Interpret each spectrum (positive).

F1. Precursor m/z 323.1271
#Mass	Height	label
195.982	6.0
199.075	4.2	C13H11O2+
203.086	5.7	C16H11+
225.090	3.1
231.080	29.2	C17H11O+ loss of C3H8O3
232.085	3.6
248.084	3.6
259.076	22.1	C18H11O2+ loss of C2H8O2
260.081	5.2
263.106	54.9	C18H15O2+ loss of C2H4O2
273.039	13.2
276.077	6.1
291.101	100.0	C19H15O3+ loss of CH4O
292.107	12.9
293.081	4.3	C18H13O4+ loss of C2H6
305.064	31.3
308.105	12.3
323.128	52.8	C20H19O4+ precursor
ID: Composition C20H19O4+; not identified further. Estimated probability 1.00. Elutes at 7.9 min.

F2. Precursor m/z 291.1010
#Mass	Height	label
78.084	0.9
149.023	1.6	C8H5O3+
203.085	6.7	C16H11+ loss of C3H4O3
207.219	1.1
215.034	7.7
231.080	20.8	C17H11O+ loss of C2H4O2
232.086	2.2
245.096	1.2	C18H13O+ loss of CH2O2
248.083	6.2
259.076	15.5	C18H11O2+ loss of CH4O
260.082	5.2
263.106	25.9	C18H15O2+ loss of CO
276.077	11.4
277.083	4.4
291.101	100.0	C19H15O3+ precursor
ID: Composition C19H15O3+; not identified further. Estimated probability 1.00. Elutes at 8.1 min.

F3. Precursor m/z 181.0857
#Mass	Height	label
93.070	4.8	C7H9+ loss of C3H4O3
103.054	12.4
107.049	100.0	C7H7O+ loss of C3H6O2
108.052	6.0
121.065	35.1	C8H9O+ loss of C2H4O2
131.049	10.7
135.080	29.9	C9H11O+ loss of CH2O2
148.052	16.8
149.060	24.4	C9H9O2+ loss of CH4O
163.075	48.8	C10H11O2+ loss of H2O
164.078	4.2
181.086	23.3	C10H13O3+ precursor
ID: Level 3: related to the [M+H-H2O]+ ion of Vanylglycol, COc1cc(C(O)CO)ccc1O, with +CH2 (+14.0157 Da). Ion formula C10H13O3+. The link is tentative. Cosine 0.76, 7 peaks. Elutes at 8.1 min.

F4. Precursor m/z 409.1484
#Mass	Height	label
55.018	4.0	C3H3O+
81.033	100.0	C5H5O+
119.049	14.4	C8H7O+
137.060	85.0	C8H9O2+
138.063	3.2
147.044	48.7	C9H7O2+
151.039	33.7	C8H7O3+
153.054	54.9	C8H9O3+
165.055	8.9	C9H9O3+
177.055	6.1	C10H9O3+
179.070	52.6	C10H11O3+
195.065	10.4	C10H11O4+
203.070	4.0	C12H11O3+
205.086	7.6	C12H13O3+
ID: Likely formula C20H24O9 ([M+H]+, ion C20H25O9+). Estimated probability 0.96. Elutes at 8.2 min.

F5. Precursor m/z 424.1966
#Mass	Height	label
137.060	61.8	C8H9O2+
159.080	8.3	C11H11O+
167.070	44.0	C9H11O3+
173.059	7.8	C11H9O2+
187.075	18.2	C12H11O2+
205.086	14.2	C12H13O3+
215.070	10.4	C13H11O3+
217.086	100.0	C13H13O3+
218.089	6.2
219.101	13.7	C13H15O3+
247.096	24.8	C14H15O4+
261.091	10.0	C18H13O2+
293.117	12.9	C19H17O3+
309.112	14.3	C19H17O4+
321.111	16.5	C20H17O4+
326.114	11.2
341.138	8.8	C20H21O5+ loss of CH9NO3
353.138	22.5	C21H21O5+ loss of H9NO3
ID: Likely formula C21H26O8 ([M+NH4]+, ion C21H30NO8+). Estimated probability 1.00. Elutes at 8.1 min.

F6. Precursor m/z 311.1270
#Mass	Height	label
109.065	4.7	C7H9O+
137.060	100.0	C8H9O2+
138.063	5.1
149.059	3.6
187.075	18.4	C12H11O2+
188.082	3.6
219.080	17.1	C16H11O+ loss of C3H8O3
247.075	31.0	C17H11O2+ loss of C2H8O2
248.080	6.6
251.107	19.1	C17H15O2+ loss of C2H4O2
261.091	7.7	C18H13O2+ loss of CH6O2
264.078	7.4
279.101	47.9	C18H15O3+ loss of CH4O
280.107	9.4
296.104	10.3
311.127	25.9	C19H19O4+ precursor
ID: Composition C19H19O4+; not identified further. Estimated probability 0.99. Elutes at 8.1 min.

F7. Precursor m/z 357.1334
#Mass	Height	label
131.049	36.9	C9H7O+
137.060	35.5	C8H9O2+
145.028	16.6	C9H5O2+
149.060	11.6	C9H9O2+
161.096	17.7	C11H13O+
175.075	9.8	C11H11O2+
176.120	6.9
177.055	65.1	C10H9O3+
177.090	7.5	C11H13O2+
187.075	48.1	C12H11O2+
203.070	100.0	C12H11O3+
204.074	6.8
215.071	6.7	C13H11O3+
249.185	13.3
279.101	12.8	C18H15O3+ loss of C2H6O3
284.104	13.1
311.128	6.9	C19H19O4+ loss of CH2O2
339.123	9.2	C20H19O5+ loss of H2O
ID: Composition C20H21O6+; not identified further. Estimated probability 1.00. Elutes at 7.9 min.

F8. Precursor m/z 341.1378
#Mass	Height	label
137.060	100.0	C8H9O2+
138.063	5.6
187.075	33.3	C12H11O2+
189.091	24.2	C12H13O2+
199.075	5.5	C13H11O2+
217.086	21.1	C13H13O3+
231.080	9.4	C17H11O+
251.106	5.4	C17H15O2+ loss of C3H6O3
259.074	5.9	C18H11O2+ loss of C2H10O3
263.106	20.8	C18H15O2+ loss of C2H6O3
279.101	13.8	C18H15O3+ loss of C2H6O2
291.101	46.3	C19H15O3+ loss of CH6O2
292.106	8.6
296.103	9.2
308.103	5.2
311.127	7.8	C19H19O4+ loss of CH2O
323.127	20.9	C20H19O4+ loss of H2O
341.137	5.9	C20H21O5+ precursor
ID: Composition C20H21O5+; not identified further. Estimated probability 1.00. Elutes at 8.1 min.

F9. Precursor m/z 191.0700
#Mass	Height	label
57.070	11.0
59.049	81.5	C3H7O+
73.065	7.2
101.059	11.5
103.054	3.4	C8H7+ loss of C3H4O3
105.963	19.2
125.964	4.5
131.049	8.4	C9H7O+ loss of C2H4O2
139.005	6.9
149.023	74.5	C8H5O3+ loss of C3H6
149.953	5.7
150.027	15.2
159.043	6.8	C10H7O2+ loss of CH4O
160.052	4.2
163.075	5.8	C10H11O2+ loss of CO
174.091	3.5
176.047	26.9
191.070	100.0	C11H11O3+ precursor
ID: Composition C11H11O3+; not identified further. Estimated probability 0.97. Elutes at 7.9 min.

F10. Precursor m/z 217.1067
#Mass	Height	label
55.054	5.6	C4H7+
69.070	12.8	C5H9+
83.049	25.4	C5H7O+
89.059	4.7	C4H9O2+
101.060	9.5	C5H9O2+
111.044	54.1	C6H7O2+
111.117	6.4	C8H15+
129.070	8.3
155.070	100.0	C8H11O3+ loss of C2H6O2
156.057	4.2
156.074	5.7
173.081	93.9	C8H13O4+ loss of C2H4O
174.084	4.6
187.076	6.0
189.091	4.9
199.095	10.6	C10H15O4+ loss of H2O
202.063	5.6
217.107	65.0	C10H17O5+ precursor
ID: Composition C10H17O5+; not identified further. Estimated probability 0.99. Elutes at 7.8 min.

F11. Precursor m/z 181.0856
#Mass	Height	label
56.965	10.3
93.070	9.4	C7H9+ loss of C3H4O3
96.972	11.8
103.054	12.7	C8H7+ loss of C2H6O3
105.033	15.7	C7H5O+ loss of C3H8O2
107.049	100.0	C7H7O+ loss of C3H6O2
111.968	27.6
121.065	38.5	C8H9O+ loss of C2H4O2
131.049	13.4	C9H7O+ loss of CH6O2
135.080	24.7	C9H11O+ loss of CH2O2
137.059	13.8	C8H9O2+ loss of C2H4O
140.951	16.5
140.962	9.2
148.052	16.0
149.060	25.1	C9H9O2+ loss of CH4O
163.039	15.2
163.075	44.7	C10H11O2+ loss of H2O
181.085	53.0	C10H13O3+ precursor
ID: Likely formula C10H12O3 ([M+H]+, ion C10H13O3+). Estimated probability 0.72. Elutes at 7.9 min.

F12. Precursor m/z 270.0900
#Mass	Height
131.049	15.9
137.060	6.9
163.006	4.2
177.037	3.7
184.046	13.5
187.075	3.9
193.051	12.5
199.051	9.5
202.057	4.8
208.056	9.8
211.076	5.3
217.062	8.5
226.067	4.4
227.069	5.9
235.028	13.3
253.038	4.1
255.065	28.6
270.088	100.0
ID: No confident match or formula. Elutes at 8.0 min.

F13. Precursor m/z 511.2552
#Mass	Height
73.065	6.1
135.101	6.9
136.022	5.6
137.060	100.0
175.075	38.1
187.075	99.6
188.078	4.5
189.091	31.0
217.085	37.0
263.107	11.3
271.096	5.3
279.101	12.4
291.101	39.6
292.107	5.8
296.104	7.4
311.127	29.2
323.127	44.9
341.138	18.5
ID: Unassigned. Elutes at 8.0 min.

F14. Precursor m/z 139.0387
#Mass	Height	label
56.965	66.7
65.039	35.3	C5H5+ loss of C2H2O3
69.070	11.0
81.070	10.5
83.049	29.0	C5H7O+ loss of C2O2
93.033	42.6	C6H5O+ loss of CH2O2
93.070	23.1
95.049	24.7	C6H7O+ loss of CO2
95.085	10.0
97.065	10.1
98.961	36.3
111.044	100.0	C6H7O2+ loss of CO
112.039	16.1
116.972	10.2
121.028	18.3	C7H5O2+ loss of H2O
121.101	16.9
122.023	13.8
139.039	50.4	C7H7O3+ precursor
ID: Composition C7H7O3+; not identified further. Estimated probability 1.00. Elutes at 7.8 min.

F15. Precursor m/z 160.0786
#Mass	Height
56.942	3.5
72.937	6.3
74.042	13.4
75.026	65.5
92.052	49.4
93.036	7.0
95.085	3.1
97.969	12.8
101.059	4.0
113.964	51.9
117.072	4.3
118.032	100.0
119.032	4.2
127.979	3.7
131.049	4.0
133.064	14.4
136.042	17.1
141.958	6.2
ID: No confident match or formula. Elutes at 7.9 min.

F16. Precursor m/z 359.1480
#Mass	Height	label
137.060	100.0	C8H9O2+
138.063	5.1
175.075	44.4	C11H11O2+
187.075	90.5	C12H11O2+
188.079	7.0
189.091	32.2	C12H13O2+
199.075	5.7	C13H11O2+
217.086	26.4	C13H13O3+
231.080	7.0	C17H11O+
247.075	7.5	C17H11O2+
263.106	15.0	C18H15O2+ loss of C2H8O4
270.088	6.2
279.101	19.4	C18H15O3+ loss of C2H8O3
291.101	31.9	C19H15O3+ loss of CH8O3
292.106	6.3
296.104	10.6
311.127	13.3	C19H19O4+ loss of CH4O2
323.127	19.6	C20H19O4+ loss of 2 H2O
ID: Formula C20H22O6, ion [M+H]+. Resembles pinoresinol (COc1cc(C2OCC3C(c4ccc(O)c(OC)c4)OCC23)ccc1O) but not peak for peak; possibly an isomer. Belongs to Lignans, neolignans and related compounds > Furanoid lignans. Elutes at 8.1 min.

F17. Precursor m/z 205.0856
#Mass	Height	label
145.064	3.5
149.023	7.4	C8H5O3+ loss of C4H8
160.052	15.9
175.075	100.0	C11H11O2+ loss of CH2O
176.079	9.1
187.075	44.2	C12H11O2+ loss of H2O
ID: Composition C12H13O3+; not identified further. Estimated probability 1.00. Elutes at 8.0 min.

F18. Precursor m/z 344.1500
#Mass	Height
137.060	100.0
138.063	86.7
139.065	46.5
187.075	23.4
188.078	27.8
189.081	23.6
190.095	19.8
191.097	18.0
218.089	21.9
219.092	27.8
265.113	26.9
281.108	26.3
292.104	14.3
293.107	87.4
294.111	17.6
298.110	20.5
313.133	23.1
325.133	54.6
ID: Unknown. Elutes at 8.0 min.

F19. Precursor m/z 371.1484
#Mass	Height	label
73.047	18.1
137.060	100.0	C8H9O2+
159.080	16.9	C11H11O+
167.070	72.3	C9H11O3+
187.075	22.3	C12H11O2+
217.086	76.7	C13H13O3+
219.101	16.3	C13H15O3+
233.096	13.2	C17H13O+
247.096	11.3	C14H15O4+
249.091	18.8	C17H13O2+
261.090	29.8	C18H13O2+
277.085	11.2	C18H13O3+ loss of C3H10O3
278.093	10.5
293.116	26.3	C19H17O3+ loss of C2H6O3
309.110	13.1	C19H17O4+ loss of C2H6O2
321.112	24.2	C20H17O4+ loss of CH6O2
326.113	21.9
353.137	13.2	C21H21O5+ loss of H2O
ID: Composition C21H23O6+; not identified further. Estimated probability 1.00. Elutes at 8.1 min.

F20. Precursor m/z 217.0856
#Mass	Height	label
129.069	7.5	C10H9+ loss of C3H4O3
155.070	4.8
157.064	6.8	C11H9O+ loss of C2H4O2
173.081	4.9
174.068	18.4
187.075	100.0	C12H11O2+ loss of CH2O
188.078	8.1
189.091	64.9	C12H13O2+ loss of CO
190.094	4.4
199.076	4.9
217.086	14.2	C13H13O3+ precursor
ID: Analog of 2-Methoxy-1-naphthaldehyde (COc1ccc2ccccc2c1C=O); mass difference +30.0106, +CH2O. So [M+H]+ of C13H12O3. The formula is firmer than the structure. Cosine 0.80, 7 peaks. May be an in-source fragment of F16. Elutes at 8.1 min.

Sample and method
The study covers: Bacteria, Fungi
Instrument: Q Exactive Plus
Extract: 50% methanol soak
Method: reverse phase LC-MS/MS, Q Exactive Plus
Material: wood shavings extract
Data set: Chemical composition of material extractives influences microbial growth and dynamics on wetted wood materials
Keywords: metabolomics, built environment, wood
